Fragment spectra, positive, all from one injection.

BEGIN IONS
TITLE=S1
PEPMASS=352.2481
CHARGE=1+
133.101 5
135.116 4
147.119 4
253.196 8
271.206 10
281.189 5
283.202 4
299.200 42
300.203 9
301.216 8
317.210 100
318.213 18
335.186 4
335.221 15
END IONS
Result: Fragments: 317.210 C20H29O3+, 299.200 C20H27O2+. Likely formula C20H30O4 ([M+NH4]+, ion C20H34NO4+). Estimated probability 0.97. Observed at 158 s.

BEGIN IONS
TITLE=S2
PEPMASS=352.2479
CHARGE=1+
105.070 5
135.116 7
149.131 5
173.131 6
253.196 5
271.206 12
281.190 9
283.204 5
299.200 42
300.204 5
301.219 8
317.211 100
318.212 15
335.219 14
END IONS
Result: Peaks explained: 335.219 C20H31O4+, 317.211 C20H29O3+, 299.200 C20H27O2+. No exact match. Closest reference: Isolactarorufin, CC1(C)CC2C(C1)C(C)(O)C13CC1(COC3=O)C2O ([M+NH4]+ 284.1856), shifted by +68.0626 (+C5H8). Ion C20H34NO4+, neutral C20H30O4. The scaffold is a hypothesis. Observed at 159 s.

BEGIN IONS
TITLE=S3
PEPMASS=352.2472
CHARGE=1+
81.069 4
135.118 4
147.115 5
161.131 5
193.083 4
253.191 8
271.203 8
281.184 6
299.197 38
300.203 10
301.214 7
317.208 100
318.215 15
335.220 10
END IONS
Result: Likely formula C20H30O4 ([M+NH4]+, ion C20H34NO4+). Estimated probability 0.97. Observed at 159 s.

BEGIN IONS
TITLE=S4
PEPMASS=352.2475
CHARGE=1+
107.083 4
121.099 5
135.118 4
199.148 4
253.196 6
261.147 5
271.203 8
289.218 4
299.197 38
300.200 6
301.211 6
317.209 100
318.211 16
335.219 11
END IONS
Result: Main product ions: 335.219 C20H31O4+, 317.209 C20H29O3+, 299.197 C20H27O2+. Likely formula C20H30O4 ([M+NH4]+, ion C20H34NO4+). Estimated probability 0.97. Observed at 160 s.

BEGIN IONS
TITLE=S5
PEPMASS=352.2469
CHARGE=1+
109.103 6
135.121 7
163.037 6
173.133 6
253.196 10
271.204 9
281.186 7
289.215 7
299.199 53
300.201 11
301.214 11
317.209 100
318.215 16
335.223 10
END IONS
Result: Likely formula C20H30O4 ([M+NH4]+, ion C20H34NO4+). Estimated probability 0.96. Observed at 161 s.

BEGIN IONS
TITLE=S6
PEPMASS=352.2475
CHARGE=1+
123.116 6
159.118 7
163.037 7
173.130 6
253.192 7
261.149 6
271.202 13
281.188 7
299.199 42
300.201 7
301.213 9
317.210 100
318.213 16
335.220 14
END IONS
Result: Likely formula C20H30O4 ([M+NH4]+, ion C20H34NO4+). Estimated probability 0.96. Observed at 162 s.

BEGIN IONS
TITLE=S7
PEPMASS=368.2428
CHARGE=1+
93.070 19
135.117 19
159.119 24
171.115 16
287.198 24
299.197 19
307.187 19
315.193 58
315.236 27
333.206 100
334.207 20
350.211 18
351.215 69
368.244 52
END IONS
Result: Composition C20H34NO5+; not identified further. Estimated probability 0.99. Observed at 163 s.

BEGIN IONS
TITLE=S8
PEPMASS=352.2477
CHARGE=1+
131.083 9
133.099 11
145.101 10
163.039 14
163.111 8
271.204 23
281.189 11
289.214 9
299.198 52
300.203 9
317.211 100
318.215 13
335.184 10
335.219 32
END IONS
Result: Main product ions: 335.219 C20H31O4+, 317.211 C20H29O3+, 299.198 C20H27O2+, 281.189 C20H25O+, 271.204 C19H27O+, 163.039 C9H7O3+. Likely formula C20H30O4 ([M+NH4]+, ion C20H34NO4+). Estimated probability 0.95. Observed at 163 s.

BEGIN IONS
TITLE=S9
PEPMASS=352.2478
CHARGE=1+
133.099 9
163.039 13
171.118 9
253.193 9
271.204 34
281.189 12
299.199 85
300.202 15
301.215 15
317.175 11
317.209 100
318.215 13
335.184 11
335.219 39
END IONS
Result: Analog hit: Isolactarorufin | CC1(C)CC2C(C1)C(C)(O)C13CC1(COC3=O)C2O | [M+NH4]+ | delta +68.0626 | +C5H8. Formula C20H30O4, [M+NH4]+. The formula is firmer than the structure. Observed at 164 s.

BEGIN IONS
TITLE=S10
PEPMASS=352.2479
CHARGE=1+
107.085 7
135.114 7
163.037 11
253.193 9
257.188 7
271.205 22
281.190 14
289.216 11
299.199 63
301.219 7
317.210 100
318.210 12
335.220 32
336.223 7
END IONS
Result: Level 3: related to the [M+NH4]+ ion of Isolactarorufin, CC1(C)CC2C(C1)C(C)(O)C13CC1(COC3=O)C2O, with +C5H8 (+68.0626 Da). So [M+NH4]+ of C20H30O4. The formula is firmer than the structure. Observed at 165 s.

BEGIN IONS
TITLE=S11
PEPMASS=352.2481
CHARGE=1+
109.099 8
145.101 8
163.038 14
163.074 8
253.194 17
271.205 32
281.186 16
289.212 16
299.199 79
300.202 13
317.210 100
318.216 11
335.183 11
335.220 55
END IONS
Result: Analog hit: Isolactarorufin | CC1(C)CC2C(C1)C(C)(O)C13CC1(COC3=O)C2O | [M+NH4]+ | delta +68.0626 | +C5H8. Likely C20H30O4, observed as [M+NH4]+. The formula is firmer than the structure. Observed at 165 s.

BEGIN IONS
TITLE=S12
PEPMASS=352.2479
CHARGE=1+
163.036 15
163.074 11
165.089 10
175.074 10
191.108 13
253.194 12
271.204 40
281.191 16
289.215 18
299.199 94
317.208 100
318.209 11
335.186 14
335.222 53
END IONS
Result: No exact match. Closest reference: Isolactarorufin, CC1(C)CC2C(C1)C(C)(O)C13CC1(COC3=O)C2O ([M+NH4]+ 284.1856), shifted by +68.0626 (+C5H8). Formula C20H30O4, [M+NH4]+. The formula is firmer than the structure. Observed at 166 s.

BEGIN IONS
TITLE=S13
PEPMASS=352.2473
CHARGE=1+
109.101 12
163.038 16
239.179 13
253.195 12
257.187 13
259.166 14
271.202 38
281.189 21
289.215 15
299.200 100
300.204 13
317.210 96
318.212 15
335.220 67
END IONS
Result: Fragments: 335.220 C20H31O4+, 317.210 C20H29O3+, 299.200 C20H27O2+. Level 3: related to the [M+NH4]+ ion of Isolactarorufin, CC1(C)CC2C(C1)C(C)(O)C13CC1(COC3=O)C2O, with +C5H8 (+68.0626 Da). That gives C20H30O4 ([M+NH4]+). The formula is firmer than the structure. Observed at 166 s.

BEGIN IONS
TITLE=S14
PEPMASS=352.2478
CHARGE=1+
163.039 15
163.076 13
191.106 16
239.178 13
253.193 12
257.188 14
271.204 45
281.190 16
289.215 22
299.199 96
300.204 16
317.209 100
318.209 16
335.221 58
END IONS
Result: Level 3: related to the [M+NH4]+ ion of Isolactarorufin, CC1(C)CC2C(C1)C(C)(O)C13CC1(COC3=O)C2O, with +C5H8 (+68.0626 Da). Ion C20H34NO4+, neutral C20H30O4. The formula is firmer than the structure. Observed at 167 s.

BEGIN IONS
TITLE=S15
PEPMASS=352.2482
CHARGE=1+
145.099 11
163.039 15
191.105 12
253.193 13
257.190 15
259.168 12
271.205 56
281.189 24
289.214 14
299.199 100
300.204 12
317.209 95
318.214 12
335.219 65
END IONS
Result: Level 3: related to the [M+NH4]+ ion of Isolactarorufin, CC1(C)CC2C(C1)C(C)(O)C13CC1(COC3=O)C2O, with +C5H8 (+68.0626 Da). That gives C20H30O4 ([M+NH4]+). The link is tentative. Observed at 167 s.

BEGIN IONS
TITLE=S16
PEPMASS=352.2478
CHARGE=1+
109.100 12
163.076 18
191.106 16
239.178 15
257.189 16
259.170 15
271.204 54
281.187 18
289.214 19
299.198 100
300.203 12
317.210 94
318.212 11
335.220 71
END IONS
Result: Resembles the [M+NH4]+ spectrum of Isolactarorufin (CC1(C)CC2C(C1)C(C)(O)C13CC1(COC3=O)C2O, m/z 284.1856); the precursor differs by +C5H8. Ion C20H34NO4+, neutral C20H30O4. The link is tentative. Observed at 168 s.

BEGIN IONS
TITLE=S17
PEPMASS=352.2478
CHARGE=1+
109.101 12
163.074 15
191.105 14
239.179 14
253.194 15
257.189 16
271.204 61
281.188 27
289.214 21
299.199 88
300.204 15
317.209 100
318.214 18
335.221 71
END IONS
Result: Main product ions: 335.221 C20H31O4+, 317.209 C20H29O3+, 299.199 C20H27O2+, 289.214 C19H29O2+, 281.188 C20H25O+, 271.204 C19H27O+. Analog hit: Isolactarorufin | CC1(C)CC2C(C1)C(C)(O)C13CC1(COC3=O)C2O | [M+NH4]+ | delta +68.0626 | +C5H8. Likely C20H30O4, observed as [M+NH4]+. The scaffold is a hypothesis. Observed at 168 s.

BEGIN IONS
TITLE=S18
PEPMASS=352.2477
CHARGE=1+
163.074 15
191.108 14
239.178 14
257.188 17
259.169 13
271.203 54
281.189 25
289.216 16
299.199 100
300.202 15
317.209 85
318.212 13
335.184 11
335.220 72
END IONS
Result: Fragments: 335.220 C20H31O4+, 317.209 C20H29O3+, 299.199 C20H27O2+, 271.203 C19H27O+. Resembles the [M+NH4]+ spectrum of Isolactarorufin (CC1(C)CC2C(C1)C(C)(O)C13CC1(COC3=O)C2O, m/z 284.1856); the precursor differs by +C5H8. Formula C20H30O4, [M+NH4]+. The link is tentative. Observed at 169 s.

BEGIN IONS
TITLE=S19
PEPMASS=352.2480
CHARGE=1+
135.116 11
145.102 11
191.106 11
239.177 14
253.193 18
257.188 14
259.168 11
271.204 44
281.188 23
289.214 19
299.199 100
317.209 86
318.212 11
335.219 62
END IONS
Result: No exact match. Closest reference: Isolactarorufin, CC1(C)CC2C(C1)C(C)(O)C13CC1(COC3=O)C2O ([M+NH4]+ 284.1856), shifted by +68.0626 (+C5H8). Ion C20H34NO4+, neutral C20H30O4. The link is tentative. Observed at 169 s.

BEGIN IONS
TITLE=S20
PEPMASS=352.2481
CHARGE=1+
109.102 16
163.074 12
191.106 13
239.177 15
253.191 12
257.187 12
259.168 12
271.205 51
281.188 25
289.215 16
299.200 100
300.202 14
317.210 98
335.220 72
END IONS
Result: Level 3: related to the [M+NH4]+ ion of Isolactarorufin, CC1(C)CC2C(C1)C(C)(O)C13CC1(COC3=O)C2O, with +C5H8 (+68.0626 Da). That gives C20H30O4 ([M+NH4]+). The scaffold is a hypothesis. Observed at 170 s.

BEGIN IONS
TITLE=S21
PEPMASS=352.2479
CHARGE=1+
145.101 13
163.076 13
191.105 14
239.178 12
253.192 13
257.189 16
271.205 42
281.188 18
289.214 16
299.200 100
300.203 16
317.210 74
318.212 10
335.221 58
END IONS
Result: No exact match. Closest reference: Isolactarorufin, CC1(C)CC2C(C1)C(C)(O)C13CC1(COC3=O)C2O ([M+NH4]+ 284.1856), shifted by +68.0626 (+C5H8). That gives C20H30O4 ([M+NH4]+). The link is tentative. Observed at 170 s.

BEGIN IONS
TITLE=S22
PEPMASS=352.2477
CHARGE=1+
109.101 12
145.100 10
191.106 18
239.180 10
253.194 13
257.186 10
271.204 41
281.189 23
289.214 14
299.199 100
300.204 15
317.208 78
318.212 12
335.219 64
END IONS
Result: Fragments: 335.219 C20H31O4+, 317.208 C20H29O3+, 299.199 C20H27O2+. Level 3: related to the [M+NH4]+ ion of Isolactarorufin, CC1(C)CC2C(C1)C(C)(O)C13CC1(COC3=O)C2O, with +C5H8 (+68.0626 Da). That gives C20H30O4 ([M+NH4]+). Treat the relationship as a lead only. Observed at 171 s.

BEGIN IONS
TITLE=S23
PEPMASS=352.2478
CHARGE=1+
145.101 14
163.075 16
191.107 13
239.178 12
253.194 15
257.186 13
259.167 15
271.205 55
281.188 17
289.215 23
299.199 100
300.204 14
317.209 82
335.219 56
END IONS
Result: Level 3: related to the [M+NH4]+ ion of Isolactarorufin, CC1(C)CC2C(C1)C(C)(O)C13CC1(COC3=O)C2O, with +C5H8 (+68.0626 Da). So [M+NH4]+ of C20H30O4. Treat the relationship as a lead only. Observed at 171 s.

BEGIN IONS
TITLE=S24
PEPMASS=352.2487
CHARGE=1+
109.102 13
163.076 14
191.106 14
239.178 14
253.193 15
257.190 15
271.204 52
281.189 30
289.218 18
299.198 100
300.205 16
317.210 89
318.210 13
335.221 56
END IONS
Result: Fragments: 335.221 C20H31O4+, 317.210 C20H29O3+, 299.198 C20H27O2+, 271.204 C19H27O+. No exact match. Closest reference: Isolactarorufin, CC1(C)CC2C(C1)C(C)(O)C13CC1(COC3=O)C2O ([M+NH4]+ 284.1856), shifted by +68.0626 (+C5H8). That gives C20H30O4 ([M+NH4]+). The scaffold is a hypothesis. Observed at 172 s.

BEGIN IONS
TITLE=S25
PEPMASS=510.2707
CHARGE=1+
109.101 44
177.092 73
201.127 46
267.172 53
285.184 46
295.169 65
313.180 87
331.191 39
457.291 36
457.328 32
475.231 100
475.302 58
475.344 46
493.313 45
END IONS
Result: Assigned ions: 475.231 C26H35O8+, 313.180 C20H25O3+, 267.172 C19H23O+, 177.092 C11H13O2+. Composition C26H40NO9+; not identified further. Estimated probability 0.99. Observed at 172 s.

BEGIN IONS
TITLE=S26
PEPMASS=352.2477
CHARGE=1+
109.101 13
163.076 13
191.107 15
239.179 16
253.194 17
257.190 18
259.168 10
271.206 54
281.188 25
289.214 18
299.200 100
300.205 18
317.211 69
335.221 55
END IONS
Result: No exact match. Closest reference: Isolactarorufin, CC1(C)CC2C(C1)C(C)(O)C13CC1(COC3=O)C2O ([M+NH4]+ 284.1856), shifted by +68.0626 (+C5H8). So [M+NH4]+ of C20H30O4. The link is tentative. Observed at 173 s.

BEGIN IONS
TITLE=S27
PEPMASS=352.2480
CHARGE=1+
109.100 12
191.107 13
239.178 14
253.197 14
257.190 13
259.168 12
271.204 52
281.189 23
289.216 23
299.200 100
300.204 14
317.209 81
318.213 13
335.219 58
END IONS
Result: Fragment formulas: 335.219 C20H31O4+, 317.209 C20H29O3+, 299.200 C20H27O2+, 271.204 C19H27O+. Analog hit: Isolactarorufin | CC1(C)CC2C(C1)C(C)(O)C13CC1(COC3=O)C2O | [M+NH4]+ | delta +68.0626 | +C5H8. So [M+NH4]+ of C20H30O4. The formula is firmer than the structure. Observed at 173 s.

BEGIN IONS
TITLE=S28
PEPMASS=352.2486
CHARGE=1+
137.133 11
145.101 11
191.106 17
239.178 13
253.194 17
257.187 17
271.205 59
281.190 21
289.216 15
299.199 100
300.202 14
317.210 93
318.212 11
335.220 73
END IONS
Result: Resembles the [M+NH4]+ spectrum of Isolactarorufin (CC1(C)CC2C(C1)C(C)(O)C13CC1(COC3=O)C2O, m/z 284.1856); the precursor differs by +C5H8. That gives C20H30O4 ([M+NH4]+). The scaffold is a hypothesis. Observed at 174 s.

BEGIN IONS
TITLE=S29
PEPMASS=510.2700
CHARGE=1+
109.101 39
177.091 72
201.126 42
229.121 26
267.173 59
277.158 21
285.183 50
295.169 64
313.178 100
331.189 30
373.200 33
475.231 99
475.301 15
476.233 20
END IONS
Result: Likely formula C26H36O9 ([M+NH4]+, ion C26H40NO9+). Estimated probability 0.99. Observed at 174 s.

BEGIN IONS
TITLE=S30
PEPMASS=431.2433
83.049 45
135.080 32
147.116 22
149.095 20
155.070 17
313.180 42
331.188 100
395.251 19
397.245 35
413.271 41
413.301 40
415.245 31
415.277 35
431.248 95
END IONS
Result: No confident match or formula. Observed at 177 s.

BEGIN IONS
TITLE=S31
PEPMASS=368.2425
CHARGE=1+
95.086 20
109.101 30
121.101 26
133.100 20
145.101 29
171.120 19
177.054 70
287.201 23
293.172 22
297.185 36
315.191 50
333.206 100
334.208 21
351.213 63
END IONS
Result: Likely formula C20H30O5 ([M+NH4]+, ion C20H34NO5+). Estimated probability 0.97. Observed at 178 s.

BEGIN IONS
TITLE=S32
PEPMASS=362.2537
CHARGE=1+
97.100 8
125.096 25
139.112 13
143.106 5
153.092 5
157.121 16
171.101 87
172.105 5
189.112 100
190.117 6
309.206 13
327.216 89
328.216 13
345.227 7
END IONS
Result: Likely formula C18H32O6 ([M+NH4]+, ion C18H36NO6+). Estimated probability 1.00. Observed at 179 s.

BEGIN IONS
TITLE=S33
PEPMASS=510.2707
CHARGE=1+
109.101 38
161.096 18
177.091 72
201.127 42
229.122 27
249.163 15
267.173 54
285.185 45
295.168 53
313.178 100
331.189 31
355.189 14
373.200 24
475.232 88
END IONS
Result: Likely formula C26H36O9 ([M+NH4]+, ion C26H40NO9+). Estimated probability 0.99. Observed at 180 s.

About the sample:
Source given for the study: eudicotyledons
Mass spectrometer: Maxis II q-TOF
Preparation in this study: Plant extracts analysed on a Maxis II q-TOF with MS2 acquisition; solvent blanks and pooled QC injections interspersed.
Study: Various plant parts
